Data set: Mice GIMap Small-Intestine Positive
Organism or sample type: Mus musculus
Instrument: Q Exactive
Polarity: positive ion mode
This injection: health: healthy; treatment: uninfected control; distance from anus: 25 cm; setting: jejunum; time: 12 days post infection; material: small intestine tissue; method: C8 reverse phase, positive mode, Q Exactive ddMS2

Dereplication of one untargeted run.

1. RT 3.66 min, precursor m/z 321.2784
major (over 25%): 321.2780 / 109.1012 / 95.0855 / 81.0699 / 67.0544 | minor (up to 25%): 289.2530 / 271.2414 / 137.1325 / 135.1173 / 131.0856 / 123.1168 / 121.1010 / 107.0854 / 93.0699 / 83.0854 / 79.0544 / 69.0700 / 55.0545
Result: The ion is C21H37O2+.
Assigned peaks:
  55.0545 = C4H7+
  67.0544 = C5H7+
  69.0700 = C5H9+
  79.0544 = C6H7+
  81.0699 = C6H9+
  83.0854 = C6H11+
  93.0699 = C7H9+
  95.0855 = C7H11+
  107.0854 = C8H11+
  109.1012 = C8H13+
  121.1010 = C9H13+
  123.1168 = C9H15+
  131.0856 = C10H11+
  135.1173 = C10H15+
  137.1325 = C10H17+
  271.2414 = C20H31+ (loss of CH6O2)
  289.2530 = C20H33O+ (loss of CH4O)
  321.2780 = C21H37O2+ (precursor)

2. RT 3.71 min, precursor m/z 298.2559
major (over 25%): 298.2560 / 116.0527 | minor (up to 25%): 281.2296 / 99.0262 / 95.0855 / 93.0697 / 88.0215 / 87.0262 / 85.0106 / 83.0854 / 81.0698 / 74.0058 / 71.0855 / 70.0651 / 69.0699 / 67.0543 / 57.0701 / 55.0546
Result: Best formula C18H35NS as [M+H]+; not identified further.
Assigned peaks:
  55.0546 = C4H7+
  57.0701 = C4H9+
  67.0543 = C5H7+
  69.0699 = C5H9+
  70.0651 = C4H8N+
  71.0855 = C5H11+
  74.0058 = C2H4NS+
  81.0698 = C6H9+
  83.0854 = C6H11+
  85.0106 = C4H5S+
  87.0262 = C4H7S+
  88.0215 = C3H6NS+
  93.0697 = C7H9+
  95.0855 = C7H11+
  99.0262 = C5H7S+
  116.0527 = C5H10NS+
  281.2296 = C18H33S+ (loss of NH3)
  298.2560 = C18H36NS+ (precursor)

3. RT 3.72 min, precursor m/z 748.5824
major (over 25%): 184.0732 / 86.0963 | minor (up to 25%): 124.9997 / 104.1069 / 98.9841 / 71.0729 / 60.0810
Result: phosphatidylcholine; PC 33:0; C41H82NO8P; [M+H]+.
Assigned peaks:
  60.0810 = C3H10N+
  86.0963 = C5H12N+
  124.9997 = C2H6O4P+
  184.0732 = C5H15NO4P+

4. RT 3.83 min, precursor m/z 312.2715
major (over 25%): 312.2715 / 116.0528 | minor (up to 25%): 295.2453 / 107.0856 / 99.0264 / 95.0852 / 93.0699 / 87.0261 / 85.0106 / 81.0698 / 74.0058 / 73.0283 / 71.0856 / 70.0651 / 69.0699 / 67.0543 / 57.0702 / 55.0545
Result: Best ion formula, uncertain: C19H38NS+.
Assigned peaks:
  55.0545 = C4H7+
  57.0702 = C4H9+
  67.0543 = C5H7+
  69.0699 = C5H9+
  70.0651 = C4H8N+
  71.0856 = C5H11+
  74.0058 = C2H4NS+
  81.0698 = C6H9+
  85.0106 = C4H5S+
  87.0261 = C4H7S+
  93.0699 = C7H9+
  95.0852 = C7H11+
  99.0264 = C5H7S+
  107.0856 = C8H11+
  116.0528 = C5H10NS+
  295.2453 = C19H35S+ (loss of NH3)
  312.2715 = C19H38NS+ (precursor)

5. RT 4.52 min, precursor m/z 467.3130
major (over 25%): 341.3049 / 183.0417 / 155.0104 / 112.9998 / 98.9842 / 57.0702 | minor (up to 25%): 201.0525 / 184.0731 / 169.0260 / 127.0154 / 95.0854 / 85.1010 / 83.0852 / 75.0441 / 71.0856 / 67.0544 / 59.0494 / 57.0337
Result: C23H48O7P+; most likely C23H47O7P as [M+H]+. No structure assigned.
Assigned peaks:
  57.0337 = C3H5O+
  57.0702 = C4H9+
  71.0856 = C5H11+
  75.0441 = C3H7O2+
  83.0852 = C6H11+
  85.1010 = C6H13+
  95.0854 = C7H11+
  98.9842 = H4O4P+
  112.9998 = CH6O4P+
  127.0154 = C2H8O4P+
  155.0104 = C3H8O5P+
  183.0417 = C5H12O5P+
  201.0525 = C5H14O6P+
  341.3049 = C21H41O3+
Candidates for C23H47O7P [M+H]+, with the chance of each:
  CCCCCCCCCCCCCCCCCC(=O)OCC(O)COP(=O)(O)OCC (in silico) 0.14
  CCCCCCCCCCCCCCCCCC(=O)OCC(O)COP(=O)(OC)OC (in silico) 0.08
  other 0.78

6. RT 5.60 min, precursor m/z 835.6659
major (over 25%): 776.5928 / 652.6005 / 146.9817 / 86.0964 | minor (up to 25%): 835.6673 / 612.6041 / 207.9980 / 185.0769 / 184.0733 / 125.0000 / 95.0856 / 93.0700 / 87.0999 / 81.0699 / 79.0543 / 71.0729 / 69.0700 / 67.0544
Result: C47H93N2NaO6P+; most likely C47H93N2O6P as [M+Na]+. No structure assigned. Likely class: Sphingolipids.
Assigned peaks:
  67.0544 = C5H7+
  69.0700 = C5H9+
  79.0543 = C6H7+
  81.0699 = C6H9+
  86.0964 = C5H12N+
  95.0856 = C7H11+
  146.9817 = C2H5NaO4P+
  207.9980 = C3H8NNaO6P+
  776.5928 = C44H84NNaO6P+ (loss of C3H9N)
  835.6673 = C47H93N2NaO6P+ (precursor)
